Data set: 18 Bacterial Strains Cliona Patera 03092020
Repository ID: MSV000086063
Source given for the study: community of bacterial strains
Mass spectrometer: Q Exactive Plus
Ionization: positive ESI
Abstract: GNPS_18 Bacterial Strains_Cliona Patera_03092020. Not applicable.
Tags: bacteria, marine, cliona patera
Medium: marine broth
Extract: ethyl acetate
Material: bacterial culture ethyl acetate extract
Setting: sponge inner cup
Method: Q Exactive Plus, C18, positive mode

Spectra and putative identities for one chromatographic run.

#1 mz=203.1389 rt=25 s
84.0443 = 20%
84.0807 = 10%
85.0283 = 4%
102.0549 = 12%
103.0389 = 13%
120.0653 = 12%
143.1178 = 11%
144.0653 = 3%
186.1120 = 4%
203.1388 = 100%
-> Composition C9H19N2O3+; not identified further. Confidence 1.00.
Peaks: 203.1388: precursor; 186.1120: C9H16NO3+ (NH3 lost); 144.0653: C6H10NO3+ (C3H9N lost); 143.1178: C7H15N2O+ (C2H4O2 lost); 120.0653: C4H10NO3+ (C5H9N lost); 103.0389: C4H7O3+; 102.0549: C4H8NO2+; 85.0283: C4H5O2+; 84.0807: C5H10N+; 84.0443: C4H6NO+

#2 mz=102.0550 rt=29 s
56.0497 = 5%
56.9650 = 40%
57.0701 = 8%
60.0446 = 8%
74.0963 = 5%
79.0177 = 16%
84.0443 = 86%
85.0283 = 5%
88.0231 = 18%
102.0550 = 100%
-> Composition C4H8NO2+; not identified further. Confidence 1.00.
Peaks: 102.0550: precursor; 85.0283: C4H5O2+ (NH3 lost); 84.0443: C4H6NO+ (H2O lost); 60.0446: C2H6NO+ (C2H2O lost); 56.0497: C3H6N+ (CH2O2 lost)
Ranked candidates: .gamma.-Amino-.beta.-hydroxybutyric acid, NCC(O)CC(=O)O as [M+H-H2O]+: 0.30; O=C1CC(O)CN1 as [M+H]+: 0.06; something else: 0.64

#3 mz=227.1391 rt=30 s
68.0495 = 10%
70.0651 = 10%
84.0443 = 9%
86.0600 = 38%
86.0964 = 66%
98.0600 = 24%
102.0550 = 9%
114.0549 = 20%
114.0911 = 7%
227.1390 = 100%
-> Tentative: cyclo(L-Leu-L-4-Hyp) (C11H18N2O3, [M+H]+), OC1CC2C(=O)NC(CC(C)C)C(=O)N2C1, or a close isomer. Belongs to Organic acids and derivatives / Carboxylic acids and derivatives.
Peaks: 227.1390: precursor; 114.0911: C6H12NO+; 114.0549: C5H8NO2+; 86.0964: C5H12N+; 86.0600: C4H8NO+; 68.0495: C4H6N+

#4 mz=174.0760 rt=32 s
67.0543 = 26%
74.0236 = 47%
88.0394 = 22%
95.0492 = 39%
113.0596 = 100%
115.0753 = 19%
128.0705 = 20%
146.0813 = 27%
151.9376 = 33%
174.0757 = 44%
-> Composition C7H12NO4+; not identified further. Confidence 0.98.
Peaks: 174.0757: precursor; 146.0813: C6H12NO3+ (CO lost); 128.0705: C6H10NO2+ (CH2O2 lost); 115.0753: C6H11O2+ (CHNO2 lost); 113.0596: C6H9O2+ (CH3NO2 lost); 95.0492: C6H7O+ (CH5NO3 lost); 88.0394: C3H6NO2+ (C4H6O2 lost); 74.0236: C2H4NO2+; 67.0543: C5H7+

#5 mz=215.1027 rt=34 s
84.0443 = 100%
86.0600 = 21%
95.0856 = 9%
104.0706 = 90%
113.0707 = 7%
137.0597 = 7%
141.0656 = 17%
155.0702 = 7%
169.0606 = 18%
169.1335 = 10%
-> Composition C9H15N2O4+; not identified further. Class: Carboxylic acids and derivatives. Confidence 0.99.
Peaks: 169.0606: C7H9N2O3+ (C2H6O lost); 155.0702: C8H11O3+ (CH4N2O lost); 141.0656: C6H9N2O2+ (C3H6O2 lost); 137.0597: C8H9O2+ (CH6N2O2 lost); 113.0707: C5H9N2O+; 104.0706: C4H10NO2+; 95.0856: C7H11+; 86.0600: C4H8NO+; 84.0443: C4H6NO+
Ranked candidates: 4-amino-5-[(2-ethoxy-2-oxoethyl)amino]-5-oxopentanoic acid, CCOC(=O)CNC(=O)C(N)CCC(=O)O as [M+H-H2O]+: 0.28; ethyl 2-[[(2S)-5-oxopyrrolidine-2-carbonyl]amino]acetate, CCOC(=O)CNC(=O)C1CCC(=O)N1 as [M+H]+ (in silico): 0.05; something else: 0.67

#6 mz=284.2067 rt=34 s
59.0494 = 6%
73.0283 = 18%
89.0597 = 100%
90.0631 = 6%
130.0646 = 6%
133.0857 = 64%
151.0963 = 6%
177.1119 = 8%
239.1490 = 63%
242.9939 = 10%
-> C12H30NO6+; most likely C12H26O6 as [M+NH4]+. No structure assigned. Class: Organooxygen compounds. Confidence 0.91.
Peaks: 239.1490: C10H23O6+ (C2H7N lost); 151.0963: C6H15O4+; 133.0857: C6H13O3+; 89.0597: C4H9O2+; 73.0283: C3H5O2+; 59.0494: C3H7O+
Ranked candidates for C12H26O6 [M+NH4]+: 3,6,9,12,15-Pentaoxaheptadecan-1-ol, CCOCCOCCOCCOCCOCCO: 0.33; something else: 0.67

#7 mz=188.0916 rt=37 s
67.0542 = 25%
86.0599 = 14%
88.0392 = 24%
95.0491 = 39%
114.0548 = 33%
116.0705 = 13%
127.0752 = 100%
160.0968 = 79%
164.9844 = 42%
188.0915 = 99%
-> Composition C8H14NO4+; not identified further. Confidence 0.97.
Peaks: 188.0915: precursor; 160.0968: C7H14NO3+ (CO lost); 127.0752: C7H11O2+ (CH3NO2 lost); 116.0705: C5H10NO2+ (C3H4O2 lost); 114.0548: C5H8NO2+ (C3H6O2 lost); 95.0491: C6H7O+ (C2H7NO3 lost); 88.0392: C3H6NO2+; 86.0599: C4H8NO+; 67.0542: C5H7+

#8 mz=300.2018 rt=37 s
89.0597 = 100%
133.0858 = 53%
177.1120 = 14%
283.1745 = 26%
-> Best structure, with high confidence: Hexaethylene glycol, OCCOCCOCCOCCOCCOCCO (C12H26O7, [M+NH4]+). Class: Organooxygen compounds. Confidence 0.95.
Peaks: 283.1745: C12H27O7+ (NH3 lost); 133.0858: C6H13O3+ (piece *CCOCCOCCO); 89.0597: C4H9O2+ (piece *CCOCCO)
Ranked candidates for C12H26O7 [M+NH4]+: Hexaethylene glycol, OCCOCCOCCOCCOCCOCCO: 0.95; something else: 0.05

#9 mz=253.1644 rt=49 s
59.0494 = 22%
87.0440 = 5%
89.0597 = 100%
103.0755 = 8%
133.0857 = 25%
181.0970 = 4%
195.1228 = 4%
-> Composition C11H25O6+; not identified further. Class: Organooxygen compounds. Confidence 1.00.
Peaks: 195.1228: C8H19O5+ (C3H6O lost); 133.0857: C6H13O3+; 103.0755: C5H11O2+; 89.0597: C4H9O2+; 87.0440: C4H7O2+; 59.0494: C3H7O+

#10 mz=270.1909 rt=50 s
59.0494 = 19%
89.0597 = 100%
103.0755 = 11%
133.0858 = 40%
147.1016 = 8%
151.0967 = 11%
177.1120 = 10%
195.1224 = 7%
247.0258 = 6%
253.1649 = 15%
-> C11H28NO6+; most likely C11H24O6 as [M+NH4]+. No structure assigned. Class: Organooxygen compounds. Confidence 0.99.
Peaks: 253.1649: C11H25O6+ (NH3 lost); 195.1224: C8H19O5+ (C3H9NO lost); 177.1120: C8H17O4+ (C3H11NO2 lost); 151.0967: C6H15O4+; 147.1016: C7H15O3+; 133.0858: C6H13O3+; 103.0755: C5H11O2+; 89.0597: C4H9O2+; 59.0494: C3H7O+
Ranked candidates for C11H24O6 [M+NH4]+: CC(CO)OCCOCCOCCOCCO (in silico): 0.10; CC(O)COCCOCCOCCOCCO: 0.10; 2,5,8,11,14-Pentaoxahexadecan-16-ol, COCCOCCOCCOCCOCCO: 0.07; something else: 0.73

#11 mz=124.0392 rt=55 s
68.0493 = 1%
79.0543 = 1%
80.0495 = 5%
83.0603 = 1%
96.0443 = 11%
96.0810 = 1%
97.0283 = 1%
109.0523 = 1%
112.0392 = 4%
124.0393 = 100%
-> Composition C6H6NO2+; not identified further. Confidence 1.00.
Peaks: 124.0393: precursor; 97.0283: C5H5O2+ (HCN lost); 96.0443: C5H6NO+ (CO lost); 80.0495: C5H6N+ (CO2 lost); 68.0493: C4H6N+ (C2O2 lost)

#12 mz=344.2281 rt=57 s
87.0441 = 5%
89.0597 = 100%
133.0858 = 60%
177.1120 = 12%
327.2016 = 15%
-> Best structure, with high confidence: heptaethylene glycol, OCCOCCOCCOCCOCCOCCOCCO (C14H30O8, [M+NH4]+). Class: Organooxygen compounds. Confidence 0.96.
Peaks: 327.2016: C14H31O8+ (NH3 lost); 177.1120: C8H17O4+ (piece *CCOCCOCCOCCO); 133.0858: C6H13O3+ (piece *CCOCCOCCO); 89.0597: C4H9O2+ (piece *CCOCCO); 87.0441: C4H7O2+
Ranked candidates for C14H30O8 [M+NH4]+: heptaethylene glycol, OCCOCCOCCOCCOCCOCCOCCO: 0.96; something else: 0.04

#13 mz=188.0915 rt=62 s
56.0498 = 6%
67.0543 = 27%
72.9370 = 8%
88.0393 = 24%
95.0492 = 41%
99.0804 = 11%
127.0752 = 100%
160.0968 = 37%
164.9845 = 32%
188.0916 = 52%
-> Composition C8H14NO4+; not identified further. Confidence 0.97.
Peaks: 188.0916: precursor; 160.0968: C7H14NO3+ (CO lost); 127.0752: C7H11O2+ (CH3NO2 lost); 99.0804: C6H11O+ (C2H3NO3 lost); 95.0492: C6H7O+ (C2H7NO3 lost); 88.0393: C3H6NO2+; 67.0543: C5H7+; 56.0498: C3H6N+

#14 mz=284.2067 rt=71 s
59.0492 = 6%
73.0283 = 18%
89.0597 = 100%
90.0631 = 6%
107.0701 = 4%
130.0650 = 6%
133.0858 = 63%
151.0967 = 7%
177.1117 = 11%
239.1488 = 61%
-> C12H30NO6+; most likely C12H26O6 as [M+NH4]+. No structure assigned. Class: Organooxygen compounds. Confidence 0.92.
Peaks: 239.1488: C10H23O6+ (C2H7N lost); 151.0967: C6H15O4+; 133.0858: C6H13O3+; 107.0701: C4H11O3+; 89.0597: C4H9O2+; 73.0283: C3H5O2+; 59.0492: C3H7O+
Ranked candidates for C12H26O6 [M+NH4]+: 3,6,9,12,15-Pentaoxaheptadecan-1-ol, CCOCCOCCOCCOCCOCCO: 0.33; something else: 0.67

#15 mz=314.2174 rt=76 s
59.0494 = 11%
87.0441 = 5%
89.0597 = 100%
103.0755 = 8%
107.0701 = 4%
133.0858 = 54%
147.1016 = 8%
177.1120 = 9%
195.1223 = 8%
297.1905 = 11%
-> C13H32NO7+; most likely C13H28O7 as [M+NH4]+. No structure assigned. Class: Organooxygen compounds. Confidence 1.00.
Peaks: 297.1905: C13H29O7+ (NH3 lost); 195.1223: C8H19O5+; 147.1016: C7H15O3+; 133.0858: C6H13O3+; 107.0701: C4H11O3+; 103.0755: C5H11O2+; 89.0597: C4H9O2+; 87.0441: C4H7O2+; 59.0494: C3H7O+
Ranked candidates for C13H28O7 [M+NH4]+: hexaethylene glycol monomethyl ether, COCCOCCOCCOCCOCCOCCO: 0.30; OCCCOCCOCCOCCOCCOCCO: 0.25; CC(O)COCCOCCOCCOCCOCCO: 0.07; something else: 0.38

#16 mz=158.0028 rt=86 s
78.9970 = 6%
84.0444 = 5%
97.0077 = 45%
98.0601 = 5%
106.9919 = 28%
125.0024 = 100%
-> Unknown.

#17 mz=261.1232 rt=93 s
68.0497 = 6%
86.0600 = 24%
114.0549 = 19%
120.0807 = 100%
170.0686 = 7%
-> Tentative: cyclo(Phe-4-Hyp) (C14H16N2O3, [M+H]+), c1cccc(CC2NC(=O)C3CC(O)CN3C2=O)c1, or a close isomer. Ambiguous: cyclo(-L-Phe-D-6-Hyp) (O=C1C(Cc2ccccc2)NC(=O)C2(O)CCCN12) fits too. (Organic acids and derivatives > Carboxylic acids and derivatives).
Peaks: 120.0807: C8H10N+; 114.0549: C5H8NO2+

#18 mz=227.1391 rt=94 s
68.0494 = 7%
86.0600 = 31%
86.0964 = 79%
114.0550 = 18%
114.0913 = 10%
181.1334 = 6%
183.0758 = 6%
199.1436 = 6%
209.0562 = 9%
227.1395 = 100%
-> C11H19N2O3+; most likely C11H18N2O3 as [M+H]+. No structure assigned. Class: Carboxylic acids and derivatives. Confidence 0.95.
Peaks: 227.1395: precursor; 199.1436: C10H19N2O2+ (CO lost); 183.0758: C8H11N2O3+ (C3H8 lost); 181.1334: C10H17N2O+ (CH2O2 lost); 114.0913: C6H12NO+; 114.0550: C5H8NO2+; 86.0964: C5H12N+; 86.0600: C4H8NO+; 68.0494: C4H6N+
Ranked candidates for C11H18N2O3 [M+H]+: cyclo(L-Leu-L-4-Hyp), CC(C)CC1NC(=O)C2CC(O)CN2C1=O: 0.06; CC(C)CC1NC(=O)C2C(O)CCN2C1=O: 0.06; CCC(C)C1NC(=O)C2CC(O)CN2C1=O: 0.05; CCC(C)C1NC(=O)C2C(O)CCN2C1=O: 0.05; something else: 0.78

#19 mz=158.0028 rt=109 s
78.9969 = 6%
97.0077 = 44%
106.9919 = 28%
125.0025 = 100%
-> Unassigned.

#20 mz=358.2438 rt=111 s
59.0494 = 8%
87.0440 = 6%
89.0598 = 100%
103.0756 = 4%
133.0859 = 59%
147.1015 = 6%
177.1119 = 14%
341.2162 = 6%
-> C15H36NO8+; most likely C15H32O8 as [M+NH4]+. No structure assigned. Class: Organooxygen compounds. Confidence 1.00.
Peaks: 341.2162: C15H33O8+ (NH3 lost); 177.1119: C8H17O4+; 147.1015: C7H15O3+; 133.0859: C6H13O3+; 103.0756: C5H11O2+; 89.0598: C4H9O2+; 87.0440: C4H7O2+; 59.0494: C3H7O+
Ranked candidates for C15H32O8 [M+NH4]+: COCCOCCOCCOCCOCCOCCOCCO: 0.30; OCCCOCCOCCOCCOCCOCCOCCO: 0.19; CC(O)COCCOCCOCCOCCOCCOCCO: 0.17; CC(CO)OCCOCCOCCOCCOCCOCCO (in silico): 0.03; something else: 0.31

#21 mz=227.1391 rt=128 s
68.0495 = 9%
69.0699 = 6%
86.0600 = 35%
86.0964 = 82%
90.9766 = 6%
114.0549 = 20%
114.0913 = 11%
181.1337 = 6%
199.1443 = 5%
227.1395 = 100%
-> C11H19N2O3+; most likely C11H18N2O3 as [M+H]+. No structure assigned. Class: Carboxylic acids and derivatives. Confidence 0.95.
Peaks: 227.1395: precursor; 199.1443: C10H19N2O2+ (CO lost); 181.1337: C10H17N2O+ (CH2O2 lost); 114.0913: C6H12NO+; 114.0549: C5H8NO2+; 86.0964: C5H12N+; 86.0600: C4H8NO+; 69.0699: C5H9+; 68.0495: C4H6N+
Ranked candidates for C11H18N2O3 [M+H]+: cyclo(L-Leu-L-4-Hyp), CC(C)CC1NC(=O)C2CC(O)CN2C1=O: 0.07; CC(C)CC1NC(=O)C2C(O)CCN2C1=O: 0.06; CCC(C)C1NC(=O)C2CC(O)CN2C1=O: 0.05; CCC(C)C1NC(=O)C2C(O)CCN2C1=O: 0.05; something else: 0.77

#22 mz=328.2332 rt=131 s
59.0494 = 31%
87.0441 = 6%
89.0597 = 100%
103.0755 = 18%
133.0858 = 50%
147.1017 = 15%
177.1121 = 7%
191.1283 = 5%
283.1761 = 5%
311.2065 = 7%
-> C14H34NO7+; most likely C14H30O7 as [M+NH4]+. No structure assigned. Class: Organooxygen compounds. Confidence 0.97.
Peaks: 311.2065: C14H31O7+ (NH3 lost); 283.1761: C12H27O7+ (C2H7N lost); 177.1121: C8H17O4+; 147.1017: C7H15O3+; 133.0858: C6H13O3+; 103.0755: C5H11O2+; 89.0597: C4H9O2+; 87.0441: C4H7O2+; 59.0494: C3H7O+
Ranked candidates for C14H30O7 [M+NH4]+: OCCCOCCOCCOCCOCCOCCCO: 0.10; OCCCOCCCOCCOCCOCCOCCO (in silico): 0.05; CC(O)COC(C)COCCOCCOCCOCCO (in silico): 0.04; something else: 0.81

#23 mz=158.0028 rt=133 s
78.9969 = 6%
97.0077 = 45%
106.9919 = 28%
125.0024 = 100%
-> Unassigned.

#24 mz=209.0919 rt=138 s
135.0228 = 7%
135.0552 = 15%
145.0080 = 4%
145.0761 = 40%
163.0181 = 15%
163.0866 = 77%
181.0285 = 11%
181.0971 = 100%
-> C10H13N2O3+; most likely C10H12N2O3 as [M+H]+. No structure assigned. Confidence 0.95.
Peaks: 181.0971: C9H13N2O2+ (CO lost); 163.0866: C9H11N2O+ (CH2O2 lost); 145.0761: C9H9N2+ (CH2O2 + H2O lost); 135.0552: C7H7N2O+ (C3H6O2 lost)
Ranked candidates for C10H12N2O3 [M+H]+: 6-(3-hydroxypyrrolidin-1-yl)pyridine-2-carboxylic acid, O=C(O)c1cccc(N2CCC(O)C2)n1: 0.26; something else: 0.74

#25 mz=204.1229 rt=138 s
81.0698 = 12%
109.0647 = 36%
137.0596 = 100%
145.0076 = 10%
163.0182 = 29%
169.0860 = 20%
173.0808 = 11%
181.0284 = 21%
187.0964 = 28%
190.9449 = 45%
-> C9H18NO4+; most likely C9H14O4 as [M+NH4]+. No structure assigned. Confidence 0.90.
Peaks: 187.0964: C9H15O4+ (NH3 lost); 173.0808: C8H13O4+ (CH5N lost); 169.0860: C9H13O3+ (H2O + NH3 lost); 137.0596: C8H9O2+ (CH9NO2 lost); 109.0647: C7H9O+ (C2H9NO3 lost); 81.0698: C6H9+
Ranked candidates for C9H14O4 [M+NH4]+: COC(=O)C12CCC(C)(O1)C(O)C2: 0.09; methyl 4-(5-oxooxolan-2-yl)butanoate, COC(=O)CCCC1CCC(=O)O1: 0.06; something else: 0.85

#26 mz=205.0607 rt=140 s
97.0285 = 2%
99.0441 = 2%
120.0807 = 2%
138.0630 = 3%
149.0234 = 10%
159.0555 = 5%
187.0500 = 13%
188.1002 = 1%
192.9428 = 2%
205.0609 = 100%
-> C10H9N2O3+; most likely C10H8N2O3 as [M+H]+. No structure assigned. Confidence 0.81.
Peaks: 205.0609: precursor; 187.0500: C10H7N2O2+ (H2O lost); 159.0555: C9H7N2O+ (CH2O2 lost); 149.0234: C8H5O3+ (C2H4N2 lost); 97.0285: C5H5O2+

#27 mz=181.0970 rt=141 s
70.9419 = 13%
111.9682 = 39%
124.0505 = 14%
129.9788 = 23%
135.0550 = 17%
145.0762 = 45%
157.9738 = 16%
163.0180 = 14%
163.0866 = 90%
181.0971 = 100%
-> Composition C9H13N2O2+; not identified further. May be an in-source fragment. Confidence 0.98.
Peaks: 181.0971: precursor; 163.0866: C9H11N2O+ (H2O lost); 145.0762: C9H9N2+ (2 H2O lost); 135.0550: C7H7N2O+ (C2H6O lost)

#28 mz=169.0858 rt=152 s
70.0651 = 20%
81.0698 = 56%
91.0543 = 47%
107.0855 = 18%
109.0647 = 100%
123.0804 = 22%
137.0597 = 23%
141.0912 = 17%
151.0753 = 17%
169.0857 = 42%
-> Formula C9H12O3 ([M+H]+), rings plus double bonds: 4. No structure assigned.
Peaks: 169.0857: precursor; 151.0753: C9H11O2+ (H2O lost); 141.0912: C8H13O2+ (CO lost); 137.0597: C8H9O2+ (CH4O lost); 123.0804: C8H11O+ (CH2O2 lost); 109.0647: C7H9O+ (C2H4O2 lost); 107.0855: C8H11+ (CH2O3 lost); 91.0543: C7H7+ (C2H6O3 lost); 81.0698: C6H9+ (C3H4O3 lost)

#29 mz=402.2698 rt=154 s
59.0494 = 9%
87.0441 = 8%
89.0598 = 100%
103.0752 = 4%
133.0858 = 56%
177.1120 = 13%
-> C17H40NO9+; most likely C17H36O9 as [M+NH4]+. No structure assigned. Class: Organooxygen compounds. Confidence 0.97.
Peaks: 177.1120: C8H17O4+; 133.0858: C6H13O3+; 103.0752: C5H11O2+; 89.0598: C4H9O2+; 87.0441: C4H7O2+; 59.0494: C3H7O+
Ranked candidates for C17H36O9 [M+NH4]+: COCCOCCOCCOCCOCCOCCOCCOCCO: 0.23; OCCOCCOCCOCCCOCCOCCOCCOCCO (in silico): 0.06; OCCOCCOCCCOCCOCCOCCOCCOCCO (in silico): 0.03; something else: 0.68

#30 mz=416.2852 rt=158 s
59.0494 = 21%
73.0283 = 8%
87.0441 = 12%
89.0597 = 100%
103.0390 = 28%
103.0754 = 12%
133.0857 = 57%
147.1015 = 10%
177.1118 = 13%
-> C18H42NO9+; most likely C18H38O9 as [M+NH4]+. No structure assigned. Class: Organooxygen compounds. Confidence 0.98.
Peaks: 177.1118: C8H17O4+; 147.1015: C7H15O3+; 133.0857: C6H13O3+; 103.0754: C5H11O2+; 103.0390: C4H7O3+; 89.0597: C4H9O2+; 87.0441: C4H7O2+; 73.0283: C3H5O2+; 59.0494: C3H7O+
Ranked candidates for C18H38O9 [M+NH4]+: CC(O)COC(C)COCCOCCOCCOCCOCCOCCO (in silico): 0.13; COCCOCCOCCOCCOCCOCCOCCOCCCO: 0.05; COCCOCCOCCOCCOCCOCCOCCOCCOC: 0.05; CC(CO)OCC(C)OCCOCCOCCOCCOCCOCCO (in silico): 0.03; something else: 0.74

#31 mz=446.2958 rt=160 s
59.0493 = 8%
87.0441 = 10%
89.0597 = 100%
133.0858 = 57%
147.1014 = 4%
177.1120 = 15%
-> C19H44NO10+; most likely C19H40O10 as [M+NH4]+. No structure assigned. Class: Organooxygen compounds. Confidence 0.99.
Peaks: 177.1120: C8H17O4+; 147.1014: C7H15O3+; 133.0858: C6H13O3+; 89.0597: C4H9O2+; 87.0441: C4H7O2+; 59.0493: C3H7O+
Ranked candidates for C19H40O10 [M+NH4]+: CC(O)COCCOCCOCCOCCOCCOCCOCCOCCO: 0.27; CC(CO)OCCOCCOCCOCCOCCOCCOCCOCCO (in silico): 0.09; nonaethylene glycol monomethyl ether, COCCOCCOCCOCCOCCOCCOCCOCCOCCO: 0.07; OCCCOCCOCCOCCOCCOCCOCCOCCOCCO (in silico): 0.04; something else: 0.53

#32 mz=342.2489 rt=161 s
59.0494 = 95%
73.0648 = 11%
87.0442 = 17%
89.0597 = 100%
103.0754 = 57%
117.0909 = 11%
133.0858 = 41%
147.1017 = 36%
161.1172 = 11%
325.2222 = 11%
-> C15H36NO7+; most likely C15H32O7 as [M+NH4]+. No structure assigned. Class: Organooxygen compounds. Confidence 0.98.
Peaks: 325.2222: C15H33O7+ (NH3 lost); 161.1172: C8H17O3+; 147.1017: C7H15O3+; 133.0858: C6H13O3+; 117.0909: C6H13O2+; 103.0754: C5H11O2+; 89.0597: C4H9O2+; 87.0442: C4H7O2+; 73.0648: C4H9O+; 59.0494: C3H7O+
Ranked candidates for C15H32O7 [M+NH4]+: CCOCCOCCOCCOCCOCCOCCOC: 0.11; COCCOCCCOCCOCCOCCOCCOC (in silico): 0.08; OCCCOCCCOCCCOCCOCCOCCO (in silico): 0.03; something else: 0.78

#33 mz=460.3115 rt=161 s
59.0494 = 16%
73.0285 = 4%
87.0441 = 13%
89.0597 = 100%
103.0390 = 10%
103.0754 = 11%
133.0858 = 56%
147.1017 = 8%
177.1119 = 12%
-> C20H46NO10+; most likely C20H42O10 as [M+NH4]+. No structure assigned. Class: Organooxygen compounds. Confidence 0.99.
Peaks: 177.1119: C8H17O4+; 147.1017: C7H15O3+; 133.0858: C6H13O3+; 103.0754: C5H11O2+; 103.0390: C4H7O3+; 89.0597: C4H9O2+; 87.0441: C4H7O2+; 73.0285: C3H5O2+; 59.0494: C3H7O+
Ranked candidates for C20H42O10 [M+NH4]+: CC(O)COC(C)COCCOCCOCCOCCOCCOCCOCCO (in silico): 0.09; CC(CO)OCC(C)OCCOCCOCCOCCOCCOCCOCCO (in silico): 0.06; something else: 0.85

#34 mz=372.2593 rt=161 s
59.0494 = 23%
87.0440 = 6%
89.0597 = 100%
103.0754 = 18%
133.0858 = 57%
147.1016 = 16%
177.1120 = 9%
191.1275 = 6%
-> C16H38NO8+; most likely C16H34O8 as [M+NH4]+. No structure assigned. Class: Organooxygen compounds. Confidence 1.00.
Peaks: 191.1275: C9H19O4+; 177.1120: C8H17O4+; 147.1016: C7H15O3+; 133.0858: C6H13O3+; 103.0754: C5H11O2+; 89.0597: C4H9O2+; 87.0440: C4H7O2+; 59.0494: C3H7O+
Ranked candidates for C16H34O8 [M+NH4]+: COCCOCCOCCOCCOCCOCCOCCOC: 0.08; CC(O)COC(C)COCCOCCOCCOCCOCCO (in silico): 0.06; OCCCOCCOCCOCCOCCOCCOCCCO: 0.04; something else: 0.82

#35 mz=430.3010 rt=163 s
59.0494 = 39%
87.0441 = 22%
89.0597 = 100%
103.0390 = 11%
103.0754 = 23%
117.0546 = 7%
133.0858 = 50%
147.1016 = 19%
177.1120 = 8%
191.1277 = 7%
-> C19H44NO9+; most likely C19H40O9 as [M+NH4]+. No structure assigned. Class: Organooxygen compounds. Confidence 0.99.
Peaks: 191.1277: C9H19O4+; 177.1120: C8H17O4+; 147.1016: C7H15O3+; 133.0858: C6H13O3+; 117.0546: C5H9O3+; 103.0754: C5H11O2+; 103.0390: C4H7O3+; 89.0597: C4H9O2+; 87.0441: C4H7O2+; 59.0494: C3H7O+

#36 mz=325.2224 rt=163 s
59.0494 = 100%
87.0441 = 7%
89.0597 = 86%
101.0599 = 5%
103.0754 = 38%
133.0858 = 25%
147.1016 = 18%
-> C15H33O7+; most likely C15H32O7 as [M+H]+. No structure assigned. Class: Organooxygen compounds. Confidence 0.99.
Peaks: 147.1016: C7H15O3+; 133.0858: C6H13O3+; 103.0754: C5H11O2+; 101.0599: C5H9O2+; 89.0597: C4H9O2+; 87.0441: C4H7O2+; 59.0494: C3H7O+
Ranked candidates for C15H32O7 [M+H]+: OCCCOCCCOCCCOCCOCCOCCO (in silico): 0.06; CCOCCOCCOCCOCCOCCOCCOC: 0.05; COCCOCCCOCCOCCOCCOCCOC (in silico): 0.03; something else: 0.86

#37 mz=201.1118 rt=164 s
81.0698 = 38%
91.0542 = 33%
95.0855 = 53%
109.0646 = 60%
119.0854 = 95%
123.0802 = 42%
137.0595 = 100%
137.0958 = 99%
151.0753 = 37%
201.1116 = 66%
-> C10H17O4+; most likely C10H16O4 as [M+H]+. No structure assigned. Confidence 0.74.
Peaks: 201.1116: precursor; 151.0753: C9H11O2+ (CH6O2 lost); 137.0958: C9H13O+ (CH2O2 + H2O lost); 137.0595: C8H9O2+ (C2H8O2 lost); 123.0802: C8H11O+ (C2H6O3 lost); 119.0854: C9H11+ (CH6O4 lost); 109.0646: C7H9O+ (C3H8O3 lost); 95.0855: C7H11+; 91.0542: C7H7+; 81.0698: C6H9+

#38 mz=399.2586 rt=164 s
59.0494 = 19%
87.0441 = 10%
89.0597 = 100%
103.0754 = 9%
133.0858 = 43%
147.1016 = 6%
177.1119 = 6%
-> C18H39O9+; most likely C18H38O9 as [M+H]+. No structure assigned. Class: Organooxygen compounds. Confidence 0.99.
Peaks: 177.1119: C8H17O4+; 147.1016: C7H15O3+; 133.0858: C6H13O3+; 103.0754: C5H11O2+; 89.0597: C4H9O2+; 87.0441: C4H7O2+; 59.0494: C3H7O+
